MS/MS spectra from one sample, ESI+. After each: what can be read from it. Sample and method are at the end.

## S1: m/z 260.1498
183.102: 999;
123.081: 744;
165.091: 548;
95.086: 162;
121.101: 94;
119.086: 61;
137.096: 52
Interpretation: Ion C12H22NO5+, likely [M+NH4]+ of C12H18O5; structure open. (p = 0.98). tR 255 s.
Peaks: 95.086 C7H11+; 119.086 C9H11+; 121.101 C9H13+; 123.081 C8H11O+; 137.096 C9H13O+; 165.091 C10H13O2+ (C2H9NO3 lost); 183.102 C10H15O3+ (C2H7NO2 lost)

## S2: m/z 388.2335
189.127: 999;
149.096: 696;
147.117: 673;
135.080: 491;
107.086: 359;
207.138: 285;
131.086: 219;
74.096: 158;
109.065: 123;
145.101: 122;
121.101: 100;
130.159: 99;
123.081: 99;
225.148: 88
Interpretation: Ion C19H34NO7+, likely [M+NH4]+ of C19H30O7; structure open. (p = 0.94). tR 254 s.
Peaks: 107.086 C8H11+; 109.065 C7H9O+; 121.101 C9H13+; 123.081 C8H11O+; 131.086 C10H11+; 135.080 C9H11O+; 145.101 C11H13+; 147.117 C11H15+; 149.096 C10H13O+; 189.127 C13H17O+; 207.138 C13H19O2+; 225.148 C13H21O3+

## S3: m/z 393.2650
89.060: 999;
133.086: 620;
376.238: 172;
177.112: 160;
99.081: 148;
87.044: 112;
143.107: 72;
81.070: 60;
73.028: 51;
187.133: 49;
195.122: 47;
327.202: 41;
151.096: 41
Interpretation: Unknown. tR 256 s.

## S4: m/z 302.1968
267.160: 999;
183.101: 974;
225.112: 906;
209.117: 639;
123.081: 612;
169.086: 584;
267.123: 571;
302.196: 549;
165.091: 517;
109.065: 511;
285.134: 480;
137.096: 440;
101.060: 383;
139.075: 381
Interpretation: The ion is C15H28NO5+. (p = 1.00). tR 250 s.
Peaks: 101.060 C5H9O2+; 109.065 C7H9O+; 123.081 C8H11O+; 137.096 C9H13O+; 139.075 C8H11O2+; 165.091 C10H13O2+; 169.086 C9H13O3+; 183.101 C10H15O3+; 209.117 C12H17O3+ (C3H11NO2 lost); 225.112 C12H17O4+ (C3H11NO lost); 267.160 C15H23O4+ (H2O + NH3 lost); 302.196 precursor

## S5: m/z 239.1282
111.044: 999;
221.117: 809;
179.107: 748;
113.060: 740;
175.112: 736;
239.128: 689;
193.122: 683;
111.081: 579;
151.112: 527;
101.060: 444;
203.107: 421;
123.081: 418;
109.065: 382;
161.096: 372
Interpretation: The ion is C13H19O4+. (p = 1.00). tR 251 s.
Peaks: 101.060 C5H9O2+; 109.065 C7H9O+; 111.044 C6H7O2+; 111.081 C7H11O+; 113.060 C6H9O2+; 123.081 C8H11O+; 151.112 C10H15O+ (C3H4O3 lost); 161.096 C11H13O+ (C2H6O3 lost); 175.112 C12H15O+ (CH2O2 + H2O lost); 179.107 C11H15O2+ (C2H4O2 lost); 193.122 C12H17O2+ (CH2O2 lost); 203.107 C13H15O2+ (2 H2O lost); 221.117 C13H17O3+ (H2O lost); 239.128 precursor

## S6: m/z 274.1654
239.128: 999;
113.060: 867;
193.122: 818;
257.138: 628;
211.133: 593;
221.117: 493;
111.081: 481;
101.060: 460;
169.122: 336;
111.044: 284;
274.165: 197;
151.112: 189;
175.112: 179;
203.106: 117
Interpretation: Ion C13H24NO5+, likely [M+NH4]+ of C13H20O5; structure open. (p = 0.99). tR 251 s.
Peaks: 101.060 C5H9O2+; 111.044 C6H7O2+; 111.081 C7H11O+; 113.060 C6H9O2+; 151.112 C10H15O+; 169.122 C10H17O2+; 175.112 C12H15O+ (CH9NO4 lost); 193.122 C12H17O2+ (CH7NO3 lost); 203.106 C13H15O2+ (H9NO3 lost); 211.133 C12H19O3+ (CH5NO2 lost); 221.117 C13H17O3+ (2 H2O + NH3 lost); 239.128 C13H19O4+ (H2O + NH3 lost); 257.138 C13H21O5+ (NH3 lost); 274.165 precursor
Chance of each structure for C13H20O5 [M+NH4]+: CC1CC(C)(C2OC(=O)C(C)C(O)C2C)OC1=O (0.37); CC(=O)C1(C)CC2(O)CC(C)(C(C)=O)OC2(C)O1 (0.08); not listed (0.55)

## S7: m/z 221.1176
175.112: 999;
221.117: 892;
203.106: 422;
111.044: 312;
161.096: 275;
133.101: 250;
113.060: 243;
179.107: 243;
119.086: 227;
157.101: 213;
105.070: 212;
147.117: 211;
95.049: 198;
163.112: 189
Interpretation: The ion is C13H17O3+. (p = 1.00). tR 251 s.
Peaks: 95.049 C6H7O+; 105.070 C8H9+; 111.044 C6H7O2+; 113.060 C6H9O2+; 119.086 C9H11+; 133.101 C10H13+ (C3H4O3 lost); 147.117 C11H15+ (C2H2O3 lost); 157.101 C12H13+ (CH2O2 + H2O lost); 161.096 C11H13O+ (C2H4O2 lost); 163.112 C11H15O+ (C2H2O2 lost); 175.112 C12H15O+ (CH2O2 lost); 179.107 C11H15O2+ (C2H2O lost); 203.106 C13H15O2+ (H2O lost); 221.117 precursor

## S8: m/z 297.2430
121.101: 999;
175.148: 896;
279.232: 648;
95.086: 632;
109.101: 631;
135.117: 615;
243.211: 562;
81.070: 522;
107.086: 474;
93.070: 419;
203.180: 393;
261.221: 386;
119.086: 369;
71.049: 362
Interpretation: Ion C18H33O3+, likely [M+H]+ of C18H32O3; structure open. (p = 0.72). tR 253 s.
Peaks: 71.049 C4H7O+; 81.070 C6H9+; 93.070 C7H9+; 95.086 C7H11+; 107.086 C8H11+; 109.101 C8H13+; 119.086 C9H11+; 121.101 C9H13+; 135.117 C10H15+; 203.180 C15H23+ (C3H10O3 lost); 243.211 C18H27+ (3 H2O lost); 261.221 C18H29O+ (2 H2O lost); 279.232 C18H31O2+ (H2O lost)

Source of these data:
Species named by the depositors: Cyanobacteria
MS platform: Q Exactive
Preparation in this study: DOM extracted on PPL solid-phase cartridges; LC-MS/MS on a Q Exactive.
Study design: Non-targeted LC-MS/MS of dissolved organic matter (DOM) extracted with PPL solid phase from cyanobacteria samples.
Material: dissolved organic matter PPL extract
Extract: PPL solid phase extraction
Title: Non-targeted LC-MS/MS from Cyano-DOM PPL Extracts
